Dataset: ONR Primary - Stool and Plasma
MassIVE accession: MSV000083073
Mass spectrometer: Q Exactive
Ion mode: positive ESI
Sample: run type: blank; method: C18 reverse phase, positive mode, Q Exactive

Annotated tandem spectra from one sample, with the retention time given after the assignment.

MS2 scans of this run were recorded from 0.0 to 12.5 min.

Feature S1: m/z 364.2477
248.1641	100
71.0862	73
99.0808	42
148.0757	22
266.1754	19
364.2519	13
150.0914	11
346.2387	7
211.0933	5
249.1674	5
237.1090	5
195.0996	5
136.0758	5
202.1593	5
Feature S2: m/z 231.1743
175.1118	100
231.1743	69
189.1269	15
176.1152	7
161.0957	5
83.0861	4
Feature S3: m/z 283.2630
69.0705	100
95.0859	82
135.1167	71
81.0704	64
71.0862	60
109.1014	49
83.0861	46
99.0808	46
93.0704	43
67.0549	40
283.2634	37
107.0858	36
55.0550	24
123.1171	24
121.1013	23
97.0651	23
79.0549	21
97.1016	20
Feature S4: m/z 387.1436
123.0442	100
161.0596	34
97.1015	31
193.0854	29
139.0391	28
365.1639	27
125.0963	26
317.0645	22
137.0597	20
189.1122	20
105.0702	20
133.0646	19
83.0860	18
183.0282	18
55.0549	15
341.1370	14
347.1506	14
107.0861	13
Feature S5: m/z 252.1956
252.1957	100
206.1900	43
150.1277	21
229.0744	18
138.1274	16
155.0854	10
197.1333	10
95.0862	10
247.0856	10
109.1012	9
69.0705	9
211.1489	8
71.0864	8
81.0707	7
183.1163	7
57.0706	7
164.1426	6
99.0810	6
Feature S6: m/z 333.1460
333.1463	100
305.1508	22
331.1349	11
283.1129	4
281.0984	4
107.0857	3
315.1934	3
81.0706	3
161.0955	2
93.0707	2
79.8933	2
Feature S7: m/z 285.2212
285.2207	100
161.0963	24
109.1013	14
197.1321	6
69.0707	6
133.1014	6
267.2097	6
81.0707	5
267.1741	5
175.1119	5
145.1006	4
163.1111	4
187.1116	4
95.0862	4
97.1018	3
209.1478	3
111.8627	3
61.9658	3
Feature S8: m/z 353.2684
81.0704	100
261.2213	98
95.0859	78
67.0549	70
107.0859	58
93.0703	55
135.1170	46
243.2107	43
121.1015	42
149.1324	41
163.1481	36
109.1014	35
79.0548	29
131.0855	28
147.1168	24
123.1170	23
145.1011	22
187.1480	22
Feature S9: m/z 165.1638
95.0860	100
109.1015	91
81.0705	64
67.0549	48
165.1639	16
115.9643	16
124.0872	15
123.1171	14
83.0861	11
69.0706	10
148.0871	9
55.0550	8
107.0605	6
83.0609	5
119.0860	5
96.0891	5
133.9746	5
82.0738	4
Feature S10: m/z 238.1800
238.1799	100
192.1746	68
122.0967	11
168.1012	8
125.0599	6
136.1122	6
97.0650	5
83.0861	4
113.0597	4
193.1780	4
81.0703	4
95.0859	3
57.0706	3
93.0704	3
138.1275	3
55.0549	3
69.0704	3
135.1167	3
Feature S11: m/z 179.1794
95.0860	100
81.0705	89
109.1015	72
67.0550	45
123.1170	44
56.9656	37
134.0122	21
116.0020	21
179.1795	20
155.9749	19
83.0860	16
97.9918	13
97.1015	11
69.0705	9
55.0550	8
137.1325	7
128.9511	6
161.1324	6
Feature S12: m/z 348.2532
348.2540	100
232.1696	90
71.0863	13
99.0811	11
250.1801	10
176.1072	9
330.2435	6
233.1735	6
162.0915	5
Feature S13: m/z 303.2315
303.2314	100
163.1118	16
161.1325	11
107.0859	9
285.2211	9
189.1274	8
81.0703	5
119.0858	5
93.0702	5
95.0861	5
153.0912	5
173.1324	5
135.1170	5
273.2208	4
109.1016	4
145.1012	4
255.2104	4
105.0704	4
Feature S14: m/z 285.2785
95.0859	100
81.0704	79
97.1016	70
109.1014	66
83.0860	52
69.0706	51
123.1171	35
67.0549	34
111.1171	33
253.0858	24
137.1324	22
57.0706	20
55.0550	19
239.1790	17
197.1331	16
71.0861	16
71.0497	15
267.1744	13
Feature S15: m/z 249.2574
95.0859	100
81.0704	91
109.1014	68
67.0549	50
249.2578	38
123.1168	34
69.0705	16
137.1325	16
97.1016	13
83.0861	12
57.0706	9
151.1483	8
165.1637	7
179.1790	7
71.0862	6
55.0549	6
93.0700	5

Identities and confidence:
S1 (364.2477): Ion formula C21H34NO4+; adduct and structure open. Elutes at 350 s.
S2 (231.1743): Fragment formulas: 189.1269 C13H17O+, 175.1118 C12H15O+, 161.0957 C11H13O+, 83.0861 C6H11+. Ion formula C16H23O+; adduct and structure open. Confidence 0.99. Elutes at 366 s.
S3 (283.2630): Assigned ions: 135.1167 C10H15+, 95.0859 C7H11+, 69.0705 C5H9+. Ion C18H35O2+, likely [M+H]+ of C18H34O2; structure open. Confidence 0.79. Elutes at 351 s.
S4 (387.1436): Ion C21H23O7+; neutral C21H22O7, RDBE 11; structure open. Elutes at 342 s.
S5 (252.1956): Main product ions: 206.1900 C14H24N+, 150.1277 C10H16N+. Ion formula C15H26NO2+; adduct and structure open. Confidence 0.99. Elutes at 389 s.
S6 (333.1460): Ion formula C20H22NaO3+; adduct and structure open. Another ion of the same compound would help confirm this. Confidence 0.95. Elutes at 380 s.
S7 (285.2212): Ion formula C20H29O+; adduct and structure open. Likely class: Prenol lipids. Elutes at 383 s.
S8 (353.2684): Assigned ions: 261.2213 C18H29O+, 81.0704 C6H9+. [M+H]+ of MG 18:3, C21H36O4. Confidence 0.93. Elutes at 350 s.
S9 (165.1638): Ion formula C12H21+; adduct and structure open. Elutes at 405 s.
Candidates for C12H22O [M+H-H2O]+, with the chance of each: Geosmin, CC1CCCC2(C)CCCCC12O 6%; dodeca-3,5-dien-2-ol, CCCCCCC=CC=CC(C)O 6%; CCC=CC=CC(O)CCCCC (in silico) 3%; other 85%
S10 (238.1800): Fragment formulas: 192.1746 C13H22N+, 122.0967 C8H12N+. Ion C14H24NO2+, likely [M+H]+ of C14H23NO2; structure open. Confidence 0.98. Elutes at 373 s.
S11 (179.1794): Peaks explained: 95.0860 C7H11+, 81.0705 C6H9+. Ion formula C13H23+; adduct and structure open. Confidence 1.00. Elutes at 405 s.
S12 (348.2532): Peaks explained: 232.1696 C15H22NO+, 71.0863 C5H11+. Ion formula C21H34NO3+; adduct and structure open. Confidence 1.00. Elutes at 411 s.
S13 (303.2315): Ion formula C20H31O2+; adduct and structure open. Elutes at 360 s.
S14 (285.2785): Ion formula C18H37O2+; adduct and structure open. Likely class: Fatty Acyls. Elutes at 333 s.
S15 (249.2574): Peaks explained: 95.0859 C7H11+, 81.0704 C6H9+. Ion formula C18H33+; adduct and structure open. Confidence 1.00. Elutes at 333 s.
